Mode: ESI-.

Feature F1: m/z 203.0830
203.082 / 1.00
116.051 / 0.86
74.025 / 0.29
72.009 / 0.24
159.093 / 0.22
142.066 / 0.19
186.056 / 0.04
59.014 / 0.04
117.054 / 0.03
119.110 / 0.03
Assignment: C11H12N2O2, seen as [M-H]-. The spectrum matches Tryptophan, NC(Cc1c[nH]c2ccccc12)C(=O)O (MSI level 2). RT = 4.2 min CE 30.
Fragment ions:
  203.082 precursor
  186.056 C11H8NO2- loss of NH3
  159.093 C10H11N2- loss of CO2
  142.066 C10H8N- loss of CH3NO2
  116.051 C8H6N- loss of C3H5NO2
  74.025 C2H4NO2- glycinate
  72.009 C2H2NO2- loss of C9H9N

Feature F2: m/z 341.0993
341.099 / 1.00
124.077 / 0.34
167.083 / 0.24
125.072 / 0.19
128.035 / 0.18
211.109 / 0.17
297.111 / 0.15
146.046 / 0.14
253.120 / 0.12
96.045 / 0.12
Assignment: The ion is best explained as C14H17N2O8-. RT = 4.7 min CE 30.
Fragment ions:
  341.099 precursor
  253.120 C12H17N2O4- loss of C2O4
  211.109 C10H15N2O3- loss of C4H2O5
  167.083 C8H11N2O2- loss of C6H6O6
  146.046 C5H8NO4- loss of C9H9NO4
  128.035 C5H6NO3-
  125.072 C6H9N2O-
  124.077 C7H10NO-
  96.045 C5H6NO-

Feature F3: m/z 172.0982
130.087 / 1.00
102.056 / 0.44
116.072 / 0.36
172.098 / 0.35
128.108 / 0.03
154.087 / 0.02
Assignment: Likely formula C8H15NO3 ([M-H]-, ion C8H14NO3-). Class: Carboxylic acids and derivatives. RT = 5.7 min CE 30.
Possible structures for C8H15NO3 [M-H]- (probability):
  N-acetyl-l-leucine, CC(=O)NC(CC(C)C)C(=O)O 0.49
  N-Acetyl-allo-isoleucine, CCC(C)C(NC(C)=O)C(=O)O 0.19
  other 0.32
Fragment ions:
  172.098 precursor
  130.087 C6H12NO2- loss of C2H2O
  116.072 C5H10NO2- loss of C3H4O
  102.056 C4H8NO2- loss of C4H6O

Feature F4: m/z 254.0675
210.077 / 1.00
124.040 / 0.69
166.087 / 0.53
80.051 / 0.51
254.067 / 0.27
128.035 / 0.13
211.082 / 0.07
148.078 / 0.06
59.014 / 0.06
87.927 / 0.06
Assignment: Likely formula C11H13NO6 ([M-H]-, ion C11H12NO6-). RT = 4.9 min CE 30.
Fragment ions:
  254.067 precursor
  210.077 C10H12NO4- loss of CO2
  166.087 C9H12NO2- loss of C2O4
  128.035 C5H6NO3- loss of C6H6O3
  124.040 C6H6NO2- loss of C5H6O4
  80.051 C5H6N- loss of C6H6O6
  59.014 C2H3O2- loss of C9H9NO4

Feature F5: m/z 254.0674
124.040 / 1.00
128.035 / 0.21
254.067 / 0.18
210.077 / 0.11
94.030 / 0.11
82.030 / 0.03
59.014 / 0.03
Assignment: Likely formula C11H13NO6 ([M-H]-, ion C11H12NO6-). RT = 3.6 min CE 30.
Possible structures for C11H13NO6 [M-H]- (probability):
  O=Cc1ccc(CO)n1C(CCC(=O)O)C(=O)O (in silico) 0.19
  2-(3-hydroxy-2-methyl-4-oxo-1-pyridinyl)pentanedioic acid, Cc1c(O)c(=O)ccn1C(CCC(=O)O)C(=O)O 0.03
  other 0.78
Fragment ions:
  254.067 precursor
  210.077 C10H12NO4- loss of CO2
  128.035 C5H6NO3- loss of C6H6O3
  124.040 C6H6NO2- loss of C5H6O4
  94.030 C5H4NO- loss of C6H8O5

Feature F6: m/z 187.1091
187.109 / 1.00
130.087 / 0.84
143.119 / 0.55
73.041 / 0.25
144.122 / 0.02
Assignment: Composition C8H15N2O3-; not identified further. RT = 3.7 min CE 30.
Fragment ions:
  187.109 precursor
  143.119 C7H15N2O- loss of CO2
  130.087 C6H12NO2- loss of C2H3NO
  73.041 C2H5N2O- loss of C6H10O2

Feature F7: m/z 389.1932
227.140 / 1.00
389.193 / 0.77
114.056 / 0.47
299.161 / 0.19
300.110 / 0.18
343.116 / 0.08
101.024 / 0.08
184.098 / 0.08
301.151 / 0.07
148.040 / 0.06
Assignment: Likely formula C17H30N2O8 ([M-H]-, ion C17H29N2O8-). Class: Carboxylic acids and derivatives. RT = 4.4 min CE 30.
Possible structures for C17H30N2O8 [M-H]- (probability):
  CC(C)CC(NCC(=O)C(O)C(O)C(O)CO)C(=O)N1CCCC1C(=O)O (in silico) 0.14
  other 0.86
Fragment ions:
  389.193 precursor
  299.161 C14H23N2O5- loss of C3H6O3
  227.140 C11H19N2O3- loss of C6H10O5
  184.098 C9H14NO3-
  148.040 C8H6NO2-
  114.056 C5H8NO2-
  101.024 C4H5O3-

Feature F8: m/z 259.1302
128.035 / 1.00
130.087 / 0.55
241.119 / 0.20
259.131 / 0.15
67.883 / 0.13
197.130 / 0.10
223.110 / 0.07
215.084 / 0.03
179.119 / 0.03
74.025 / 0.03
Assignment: Composition C11H19N2O5-; not identified further. RT = 4.7 min CE 30.
Fragment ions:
  259.131 precursor
  241.119 C11H17N2O4- loss of H2O
  197.130 C10H17N2O2- loss of CH2O3
  130.087 C6H12NO2- loss of C5H7NO3
  128.035 C5H6NO3- loss of C6H13NO2

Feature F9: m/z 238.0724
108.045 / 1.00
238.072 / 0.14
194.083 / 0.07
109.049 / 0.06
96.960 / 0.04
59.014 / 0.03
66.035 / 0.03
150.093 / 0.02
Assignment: Composition C11H12NO5-; not identified further. RT = 5.9 min CE 30.
Fragment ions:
  238.072 precursor
  194.083 C10H12NO3- loss of CO2
  108.045 C6H6NO- loss of C5H6O4

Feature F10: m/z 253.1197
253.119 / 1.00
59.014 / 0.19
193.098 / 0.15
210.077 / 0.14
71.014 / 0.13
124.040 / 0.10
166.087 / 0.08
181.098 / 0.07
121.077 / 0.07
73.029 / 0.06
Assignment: Ion formula probably C12H17N2O4-. RT = 4.9 min CE 30.
Fragment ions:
  253.119 precursor
  210.077 C10H12NO4- loss of C2H5N
  193.098 C10H13N2O2- loss of C2H4O2
  181.098 C9H13N2O2- loss of C3H4O2
  166.087 C9H12NO2- loss of C3H5NO2
  124.040 C6H6NO2- loss of C6H11NO2
  121.077 C7H9N2- loss of C5H8O4
  73.029 C3H5O2- loss of C9H12N2O2
  71.014 C3H3O2- loss of C9H14N2O2
  59.014 C2H3O2- loss of C10H14N2O2

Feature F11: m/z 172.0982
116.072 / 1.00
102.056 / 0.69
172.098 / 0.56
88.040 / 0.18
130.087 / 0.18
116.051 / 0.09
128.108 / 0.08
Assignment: Likely formula C8H15NO3 ([M-H]-, ion C8H14NO3-). Class: Carboxylic acids and derivatives. RT = 6.0 min CE 30.
Possible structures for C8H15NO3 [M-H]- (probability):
  3-methyl-2-(propanoylamino)butanoic acid, CCC(=O)NC(C(=O)O)C(C)C 0.33
  other 0.67
Fragment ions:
  172.098 precursor
  130.087 C6H12NO2- loss of C2H2O
  128.108 C7H14NO- loss of CO2
  116.072 C5H10NO2- loss of C3H4O
  102.056 C4H8NO2- loss of C4H6O
  88.040 C3H6NO2- loss of C5H8O

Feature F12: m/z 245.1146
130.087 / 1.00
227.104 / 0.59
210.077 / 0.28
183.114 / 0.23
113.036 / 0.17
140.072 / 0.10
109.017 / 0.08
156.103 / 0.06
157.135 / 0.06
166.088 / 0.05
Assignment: Likely formula C10H18N2O5 ([M-H]-, ion C10H17N2O5-). Class: Carboxylic acids and derivatives. RT = 3.8 min CE 30.
Possible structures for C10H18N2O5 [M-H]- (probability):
  aspartylleucine, CC(C)CC(NC(=O)C(N)CC(=O)O)C(=O)O 0.16
  Asp-Ile, CCC(C)C(NC(=O)C(N)CC(=O)O)C(=O)O 0.14
  other 0.70
Fragment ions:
  227.104 C10H15N2O4- loss of H2O
  210.077 C10H12NO4- loss of H2O + NH3
  183.114 C9H15N2O2- loss of CH2O3
  166.088 C9H12NO2- loss of CH5NO3
  157.135 C8H17N2O- loss of C2O4
  156.103 C8H14NO2- loss of C2H3NO3
  140.072 C7H10NO2- loss of C3H7NO3
  130.087 C6H12NO2- loss of C4H5NO3
  113.036 C4H5N2O2- loss of C6H12O3

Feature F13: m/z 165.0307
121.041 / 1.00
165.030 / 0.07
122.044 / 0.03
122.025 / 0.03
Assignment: Likely formula C7H6N2O3 ([M-H]-, ion C7H5N2O3-). RT = 3.7 min CE 30.
Fragment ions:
  165.030 precursor
  121.041 C6H5N2O- loss of CO2

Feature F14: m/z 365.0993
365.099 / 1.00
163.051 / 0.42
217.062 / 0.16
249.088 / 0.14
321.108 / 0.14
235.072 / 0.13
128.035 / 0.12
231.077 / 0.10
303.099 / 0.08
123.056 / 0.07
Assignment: Ion formula probably C16H17N2O8-. RT = 5.7 min CE 30.
Fragment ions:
  365.099 precursor
  321.108 C15H17N2O6- loss of CO2
  303.099 C15H15N2O5- loss of CH2O3
  249.088 C12H13N2O4- loss of C4H4O4
  235.072 C11H11N2O4- loss of C5H6O4
  231.077 C12H11N2O3- loss of C4H6O5
  217.062 C11H9N2O3- loss of C5H8O5
  163.051 C8H7N2O2-
  128.035 C5H6NO3-
  123.056 C6H7N2O-

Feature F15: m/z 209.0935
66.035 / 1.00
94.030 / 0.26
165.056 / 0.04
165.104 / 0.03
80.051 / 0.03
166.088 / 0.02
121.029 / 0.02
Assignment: Likely formula C10H14N2O3 ([M-H]-, ion C10H13N2O3-). RT = 4.7 min CE 30.
Possible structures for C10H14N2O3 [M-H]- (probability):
  3-methyl-2-(1H-pyrrole-2-carbonylamino)butanoic acid, CC(C)C(NC(=O)c1ccc[nH]1)C(=O)O 0.40
  1-(6-hydroxy-3-pyridyl)-4-(methylamino)butan-1-one, CNCCCC(=O)c1ccc(O)nc1O 0.05
  CC(C)C(N)C(=O)n1cccc1C(=O)O (in silico) 0.03
  other 0.52
Fragment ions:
  165.056 C9H9O3- loss of CH4N2
  94.030 C5H4NO- loss of C5H9NO2
  66.035 C4H4N- loss of C6H9NO3

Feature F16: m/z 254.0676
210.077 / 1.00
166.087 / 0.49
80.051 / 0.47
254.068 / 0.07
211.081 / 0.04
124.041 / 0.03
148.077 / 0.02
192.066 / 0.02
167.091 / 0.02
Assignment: Likely formula C11H13NO6 ([M-H]-, ion C11H12NO6-). RT = 5.1 min CE 30.
Fragment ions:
  254.068 precursor
  210.077 C10H12NO4- loss of CO2
  166.087 C9H12NO2- loss of C2O4
  80.051 C5H6N- loss of C6H6O6

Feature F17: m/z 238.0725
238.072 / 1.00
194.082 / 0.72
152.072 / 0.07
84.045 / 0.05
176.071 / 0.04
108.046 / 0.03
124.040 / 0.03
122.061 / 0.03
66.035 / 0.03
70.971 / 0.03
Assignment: Composition C11H12NO5-; not identified further. RT = 4.1 min CE 30.
Fragment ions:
  238.072 precursor
  194.082 C10H12NO3- loss of CO2
  176.071 C10H10NO2- loss of CH2O3
  152.072 C8H10NO2- loss of C3H2O3
  124.040 C6H6NO2- loss of C5H6O3
  122.061 C7H8NO- loss of C4H4O4
  108.046 C6H6NO- loss of C5H6O4
  84.045 C4H6NO- loss of C7H6O4

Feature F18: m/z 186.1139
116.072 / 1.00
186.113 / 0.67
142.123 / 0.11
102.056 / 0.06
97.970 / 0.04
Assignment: Likely formula C9H17NO3 ([M-H]-, ion C9H16NO3-). Class: Carboxylic acids and derivatives. RT = 7.1 min CE 30.
Fragment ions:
  186.113 precursor
  142.123 C8H16NO- loss of CO2
  116.072 C5H10NO2- loss of C4H6O
  102.056 C4H8NO2- loss of C5H8O

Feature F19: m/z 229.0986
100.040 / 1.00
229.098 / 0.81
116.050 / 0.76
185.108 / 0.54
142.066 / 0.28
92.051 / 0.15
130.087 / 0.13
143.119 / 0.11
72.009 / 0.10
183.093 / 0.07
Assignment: Putatively Tetrahydroharman-3-carboxylic acid (C13H14N2O2, [M-H]-): CC1NC(C(=O)O)Cc2c1[nH]c1ccccc21 No standard was run, so an isomer is possible. Class: Harmala alkaloids. RT = 5.8 min CE 30.
Fragment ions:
  229.098 precursor
  185.108 C12H13N2- loss of CO2
  183.093 C12H11N2- loss of CH2O2
  142.066 C10H8N- loss of C3H5NO2
  116.050 C8H6N- loss of C5H7NO2
  100.040 C4H6NO2- loss of C9H7N
  92.051 C6H6N- loss of C7H7NO2
  72.009 C2H2NO2- loss of C11H11N

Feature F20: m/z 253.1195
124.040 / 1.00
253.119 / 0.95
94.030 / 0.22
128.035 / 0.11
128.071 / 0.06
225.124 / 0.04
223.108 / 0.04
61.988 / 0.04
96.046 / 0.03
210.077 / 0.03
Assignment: Likely formula C12H18N2O4 ([M-H]-, ion C12H17N2O4-). RT = 3.8 min CE 30.
Possible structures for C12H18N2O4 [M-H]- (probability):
  pyrraline, NC(CCCCn1c(C=O)ccc1CO)C(=O)O 0.23
  Pyridosine, Cc1cc(=O)c(O)cn1CCCCC(N)C(=O)O 0.06
  NC(CCCC[n+]1cc([O-])cc(CO)c1)C(=O)O 0.03
  CCCCC(Nn1c(C=O)ccc1CO)C(=O)O 0.03
  other 0.65
Fragment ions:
  253.119 precursor
  128.071 C6H10NO2- loss of C6H7NO2
  128.035 C5H6NO3- loss of C7H11NO
  124.040 C6H6NO2- loss of C6H11NO2
  94.030 C5H4NO- loss of C7H13NO3

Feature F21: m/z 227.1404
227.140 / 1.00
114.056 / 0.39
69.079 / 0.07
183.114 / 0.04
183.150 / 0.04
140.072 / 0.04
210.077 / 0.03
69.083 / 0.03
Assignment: Likely formula C11H20N2O3 ([M-H]-, ion C11H19N2O3-). Class: Carboxylic acids and derivatives. RT = 4.2 min CE 30.
Possible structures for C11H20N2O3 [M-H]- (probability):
  Leucylproline, CC(C)CC(N)C(=O)N1CCCC1C(=O)O 0.13
  H-Ile-Pro-OH, CCC(C)C(N)C(=O)N1CCCC1C(=O)O 0.08
  other 0.79
Fragment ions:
  227.140 precursor
  183.150 C10H19N2O- loss of CO2
  183.114 C9H15N2O2- loss of C2H4O
  140.072 C7H10NO2- loss of C4H9NO
  114.056 C5H8NO2- loss of C6H11NO

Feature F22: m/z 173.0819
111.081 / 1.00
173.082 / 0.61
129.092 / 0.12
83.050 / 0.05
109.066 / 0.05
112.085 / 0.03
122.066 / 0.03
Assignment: [M-H]- of Suberic acid (C8H14O4); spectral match. C(CCCCC(=O)O)CC(=O)O In shorthand, FA 8:1;O2. Regioisomers cannot be ruled out by MS2. (Fatty Acyls). RT = 7.0 min CE 30.
Fragment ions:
  173.082 precursor
  129.092 C7H13O2- loss of CO2
  111.081 C7H11O- loss of CH2O3
  109.066 C7H9O- loss of CH2O2 + H2O
  83.050 C5H7O- loss of C3H6O3

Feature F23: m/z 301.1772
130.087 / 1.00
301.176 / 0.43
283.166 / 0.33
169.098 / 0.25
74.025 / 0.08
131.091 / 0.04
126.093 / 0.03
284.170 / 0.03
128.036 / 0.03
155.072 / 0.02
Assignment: Likely formula C14H26N2O5 ([M-H]-, ion C14H25N2O5-). Class: Carboxylic acids and derivatives. RT = 5.6 min CE 30.
Fragment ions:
  301.176 precursor
  283.166 C14H23N2O4- loss of H2O
  169.098 C8H13N2O2- loss of C6H12O3
  130.087 C6H12NO2- loss of C8H13NO3
  74.025 C2H4NO2-

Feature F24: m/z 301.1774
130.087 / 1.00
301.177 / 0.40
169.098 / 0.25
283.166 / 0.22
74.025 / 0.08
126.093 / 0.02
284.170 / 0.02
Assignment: Likely formula C14H26N2O5 ([M-H]-, ion C14H25N2O5-). Class: Carboxylic acids and derivatives. RT = 5.9 min CE 30.
Fragment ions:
  301.177 precursor
  283.166 C14H23N2O4- loss of H2O
  169.098 C8H13N2O2- loss of C6H12O3
  130.087 C6H12NO2- loss of C8H13NO3
  74.025 C2H4NO2-

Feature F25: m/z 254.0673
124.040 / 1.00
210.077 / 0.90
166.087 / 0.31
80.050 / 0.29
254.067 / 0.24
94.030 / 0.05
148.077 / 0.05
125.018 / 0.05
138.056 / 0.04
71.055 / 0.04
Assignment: Likely formula C11H13NO6 ([M-H]-, ion C11H12NO6-). RT = 4.6 min CE 30.
Fragment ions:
  254.067 precursor
  210.077 C10H12NO4- loss of CO2
  166.087 C9H12NO2- loss of C2O4
  148.077 C9H10NO- loss of C2H2O5
  138.056 C7H8NO2- loss of C4H4O4
  124.040 C6H6NO2- loss of C5H6O4
  94.030 C5H4NO- loss of C6H8O5
  80.050 C5H6N- loss of C6H6O6

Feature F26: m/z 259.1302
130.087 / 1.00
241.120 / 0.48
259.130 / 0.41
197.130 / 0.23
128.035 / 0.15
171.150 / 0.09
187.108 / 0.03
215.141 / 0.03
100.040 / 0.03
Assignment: Likely formula C11H20N2O5 ([M-H]-, ion C11H19N2O5-). RT = 3.8 min CE 30.
Possible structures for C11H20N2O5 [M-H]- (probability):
  Glu-Leu, CC(C)CC(NC(=O)C(N)CCC(=O)O)C(=O)O 0.18
  glutamylisoleucine, CCC(C)C(NC(=O)C(N)CCC(=O)O)C(=O)O 0.11
  other 0.71
Fragment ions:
  259.130 precursor
  241.120 C11H17N2O4- loss of H2O
  197.130 C10H17N2O2- loss of CH2O3
  171.150 C9H19N2O- loss of C2O4
  130.087 C6H12NO2- loss of C5H7NO3
  128.035 C5H6NO3- loss of C6H13NO2

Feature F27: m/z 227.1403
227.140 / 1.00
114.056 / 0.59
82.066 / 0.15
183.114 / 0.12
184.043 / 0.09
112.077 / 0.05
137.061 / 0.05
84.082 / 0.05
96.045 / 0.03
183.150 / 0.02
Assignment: Composition C11H19N2O3-; not identified further. Class: Carboxylic acids and derivatives. RT = 4.7 min CE 30.
Fragment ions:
  227.140 precursor
  183.114 C9H15N2O2- loss of C2H4O
  137.061 C8H9O2- loss of C3H10N2O
  114.056 C5H8NO2- loss of C6H11NO
  112.077 C6H10NO- loss of C5H9NO2
  96.045 C5H6NO- loss of C6H13NO2
  84.082 C5H10N- loss of C6H9NO3
  82.066 C5H8N- loss of C6H11NO3

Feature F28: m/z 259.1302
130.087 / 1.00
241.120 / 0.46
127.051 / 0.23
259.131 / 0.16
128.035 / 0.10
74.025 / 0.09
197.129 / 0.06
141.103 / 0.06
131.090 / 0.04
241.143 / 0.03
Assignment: Likely formula C11H20N2O5 ([M-H]-, ion C11H19N2O5-). RT = 4.3 min CE 30.
Possible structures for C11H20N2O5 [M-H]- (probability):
  Glu-Leu, CC(C)CC(NC(=O)C(N)CCC(=O)O)C(=O)O 0.17
  glutamylisoleucine, CCC(C)C(NC(=O)C(N)CCC(=O)O)C(=O)O 0.11
  other 0.72
Fragment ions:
  259.131 precursor
  241.120 C11H17N2O4- loss of H2O
  197.129 C10H17N2O2- loss of CH2O3
  141.103 C7H13N2O- loss of C4H6O4
  130.087 C6H12NO2- loss of C5H7NO3
  128.035 C5H6NO3- loss of C6H13NO2
  127.051 C5H7N2O2- loss of C6H12O3
  74.025 C2H4NO2- loss of C9H15NO3

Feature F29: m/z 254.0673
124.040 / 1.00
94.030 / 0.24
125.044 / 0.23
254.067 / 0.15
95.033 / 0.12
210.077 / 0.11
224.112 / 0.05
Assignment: Likely formula C11H13NO6 ([M-H]-, ion C11H12NO6-). RT = 4.1 min CE 30.
Possible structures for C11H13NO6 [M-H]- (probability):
  O=Cc1ccc(CO)n1C(CCC(=O)O)C(=O)O (in silico) 0.19
  2-(3-hydroxy-2-methyl-4-oxo-1-pyridinyl)pentanedioic acid, Cc1c(O)c(=O)ccn1C(CCC(=O)O)C(=O)O 0.03
  other 0.78
Fragment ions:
  254.067 precursor
  210.077 C10H12NO4- loss of CO2
  124.040 C6H6NO2- loss of C5H6O4
  94.030 C5H4NO- loss of C6H8O5

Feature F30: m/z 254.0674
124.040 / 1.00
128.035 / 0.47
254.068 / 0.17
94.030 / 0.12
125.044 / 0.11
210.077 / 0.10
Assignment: Likely formula C11H13NO6 ([M-H]-, ion C11H12NO6-). RT = 3.9 min CE 30.
Possible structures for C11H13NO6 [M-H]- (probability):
  O=Cc1ccc(CO)n1C(CCC(=O)O)C(=O)O (in silico) 0.19
  2-(3-hydroxy-2-methyl-4-oxo-1-pyridinyl)pentanedioic acid, Cc1c(O)c(=O)ccn1C(CCC(=O)O)C(=O)O 0.03
  other 0.78
Fragment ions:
  254.068 precursor
  210.077 C10H12NO4- loss of CO2
  128.035 C5H6NO3- loss of C6H6O3
  124.040 C6H6NO2- loss of C5H6O4
  94.030 C5H4NO- loss of C6H8O5

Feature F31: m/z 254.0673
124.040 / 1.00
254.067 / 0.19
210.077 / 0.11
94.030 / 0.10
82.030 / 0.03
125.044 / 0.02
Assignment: Likely formula C11H13NO6 ([M-H]-, ion C11H12NO6-). RT = 4.4 min CE 30.
Possible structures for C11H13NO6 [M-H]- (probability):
  O=Cc1ccc(CO)n1C(CCC(=O)O)C(=O)O (in silico) 0.19
  2-(3-hydroxy-2-methyl-4-oxo-1-pyridinyl)pentanedioic acid, Cc1c(O)c(=O)ccn1C(CCC(=O)O)C(=O)O 0.03
  other 0.78
Fragment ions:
  254.067 precursor
  210.077 C10H12NO4- loss of CO2
  124.040 C6H6NO2- loss of C5H6O4
  94.030 C5H4NO- loss of C6H8O5

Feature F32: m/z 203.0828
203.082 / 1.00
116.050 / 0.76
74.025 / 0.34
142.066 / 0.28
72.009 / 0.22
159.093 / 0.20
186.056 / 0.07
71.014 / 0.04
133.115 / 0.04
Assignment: Level 2: Tryptophan | C11H12N2O2 | [M-H]- | NC(Cc1c[nH]c2ccccc12)C(=O)O. RT = 3.5 min CE 30.
Fragment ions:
  203.082 precursor
  186.056 C11H8NO2- loss of NH3
  159.093 C10H11N2- loss of CO2
  142.066 C10H8N- loss of CH3NO2
  116.050 C8H6N- loss of C3H5NO2
  74.025 C2H4NO2- glycinate
  72.009 C2H2NO2- loss of C9H9N

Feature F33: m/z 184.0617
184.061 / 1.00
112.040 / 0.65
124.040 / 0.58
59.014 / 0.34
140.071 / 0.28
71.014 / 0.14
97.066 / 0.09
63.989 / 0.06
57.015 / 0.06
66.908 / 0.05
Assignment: Composition C8H10NO4-; not identified further. RT = 4.0 min CE 30.
Fragment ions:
  184.061 precursor
  140.071 C7H10NO2- loss of CO2
  124.040 C6H6NO2- loss of C2H4O2
  112.040 C5H6NO2- loss of C3H4O2
  97.066 C6H9O- loss of C2HNO3
  71.014 C3H3O2- loss of C5H7NO2
  59.014 C2H3O2- loss of C6H7NO2

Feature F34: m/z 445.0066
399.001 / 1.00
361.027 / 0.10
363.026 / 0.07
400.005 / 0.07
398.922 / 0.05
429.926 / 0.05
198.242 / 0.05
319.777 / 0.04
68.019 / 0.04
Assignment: Unknown. RT = 6.2 min CE 30.

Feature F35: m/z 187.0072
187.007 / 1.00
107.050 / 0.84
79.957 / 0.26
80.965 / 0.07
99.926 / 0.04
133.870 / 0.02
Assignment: Likely formula C7H8O4S ([M-H]-, ion C7H7O4S-). Class: Organic sulfuric acids and derivatives. RT = 6.2 min CE 30.
Possible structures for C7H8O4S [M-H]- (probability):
  p-Cresol sulfate, Cc1ccc(OS(=O)(=O)O)cc1 0.31
  (3-methylphenyl) hydrogen sulfate, Cc1cccc(OS(=O)(=O)O)c1 0.10
  o-cresol sulfate, Cc1ccccc1OS(=O)(=O)O 0.08
  other 0.51
Fragment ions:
  187.007 precursor
  107.050 C7H7O- loss of SO3
  80.965 HO3S- loss of C7H6O

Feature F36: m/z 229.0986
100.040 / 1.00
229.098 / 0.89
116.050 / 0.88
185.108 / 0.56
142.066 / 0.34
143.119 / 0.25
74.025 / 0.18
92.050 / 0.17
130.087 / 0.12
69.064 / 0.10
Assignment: Level 2: Tetrahydroharman-3-carboxylic acid | C13H14N2O2 | [M-H]- | CC1NC(C(=O)O)Cc2c1[nH]c1ccccc21 Isomers are not excluded. RT = 5.5 min CE 30.
Fragment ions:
  229.098 precursor
  185.108 C12H13N2- loss of CO2
  142.066 C10H8N- loss of C3H5NO2
  116.050 C8H6N- loss of C5H7NO2
  100.040 C4H6NO2- loss of C9H7N
  92.050 C6H6N- loss of C7H7NO2
  74.025 C2H4NO2- glycinate

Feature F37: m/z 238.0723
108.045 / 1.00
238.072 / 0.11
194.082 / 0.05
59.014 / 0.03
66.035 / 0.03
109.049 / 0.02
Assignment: Composition C11H12NO5-; not identified further. RT = 6.2 min CE 30.
Fragment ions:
  238.072 precursor
  194.082 C10H12NO3- loss of CO2
  108.045 C6H6NO- loss of C5H6O4

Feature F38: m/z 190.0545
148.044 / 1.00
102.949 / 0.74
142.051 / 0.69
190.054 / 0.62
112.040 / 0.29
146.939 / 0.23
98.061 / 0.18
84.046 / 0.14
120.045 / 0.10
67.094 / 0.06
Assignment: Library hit: N-acetyl-dl-methionine; C7H13NO3S; [M-H]-; CSCCC(NC(C)=O)C(=O)O. RT = 4.5 min CE 30.
Fragment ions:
  190.054 precursor
  148.044 C5H10NO2S- loss of C2H2O
  142.051 C6H8NO3- loss of CH4S
  112.040 C5H6NO2- loss of C2H6OS
  98.061 C5H8NO- loss of C2H4O2S
  84.046 C4H6NO- loss of C3H6O2S

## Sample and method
Acquired on: Thermo Scientific Q Exactive Plus
Accession: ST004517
